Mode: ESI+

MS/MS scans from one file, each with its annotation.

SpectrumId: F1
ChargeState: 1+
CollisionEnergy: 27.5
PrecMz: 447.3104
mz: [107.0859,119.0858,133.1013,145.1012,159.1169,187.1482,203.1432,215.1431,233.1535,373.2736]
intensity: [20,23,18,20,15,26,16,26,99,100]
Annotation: Peaks explained: 373.2736 C24H37O3+, 233.1535 C15H21O2+, 215.1431 C15H19O+, 187.1482 C14H19+, 119.0858 C9H11+, 107.0859 C8H11+. The ion is C27H43O5+.

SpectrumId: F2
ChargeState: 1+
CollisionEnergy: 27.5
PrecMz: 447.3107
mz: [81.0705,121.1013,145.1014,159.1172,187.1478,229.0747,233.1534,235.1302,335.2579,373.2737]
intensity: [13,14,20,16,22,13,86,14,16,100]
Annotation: Fragments: 373.2737 C24H37O3+, 233.1534 C15H21O2+. The ion is C27H43O5+.

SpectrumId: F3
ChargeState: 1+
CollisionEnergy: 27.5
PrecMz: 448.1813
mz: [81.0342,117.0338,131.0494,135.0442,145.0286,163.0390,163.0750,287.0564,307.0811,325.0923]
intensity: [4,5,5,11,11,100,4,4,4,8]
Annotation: Assigned ions: 163.0390 C9H7O3+, 145.0286 C9H5O2+, 135.0442 C8H7O2+, 131.0494 C9H7O+. C19H30NO11+; most likely C19H26O11 as [M+NH4]+. No structure assigned.
Ranked candidates for C19H26O11 [M+NH4]+: O=C(C=Cc1ccc(O)c(O)c1)OCC1OC(OCC(O)CCO)C(O)C(O)C1O (in silico): 0.06 | CC(O)C(O)COC1OC(COC(=O)C=Cc2ccc(O)c(O)c2)C(O)C(O)C1O (in silico): 0.05 | something else: 0.89

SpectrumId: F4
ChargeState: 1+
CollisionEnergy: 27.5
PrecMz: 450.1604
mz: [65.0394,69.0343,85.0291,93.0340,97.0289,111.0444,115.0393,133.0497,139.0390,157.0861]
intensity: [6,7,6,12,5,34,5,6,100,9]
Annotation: C18H28NO12+; most likely C18H24O12 as [M+NH4]+. No structure assigned.
Ranked candidates for C18H24O12 [M+NH4]+: Bretschneideroside b, O=Cc1ccc(OC2OC(COC3OCC(O)(CO)C3O)C(O)C(O)C2O)c(O)c1: 0.26 | something else: 0.74

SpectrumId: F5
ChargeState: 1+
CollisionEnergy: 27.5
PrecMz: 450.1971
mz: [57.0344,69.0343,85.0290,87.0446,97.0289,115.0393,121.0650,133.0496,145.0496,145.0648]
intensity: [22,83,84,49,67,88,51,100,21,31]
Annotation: Peaks explained: 133.0496 C5H9O4+, 115.0393 C5H7O3+, 85.0290 C4H5O2+, 69.0343 C4H5O+. osmanthuside H, OCC1(O)COC(OCC2OC(OCCc3ccc(O)cc3)C(O)C(O)C2O)C1O or a close isomer (C19H28O11, [M+NH4]+). Likely class: Phenols.
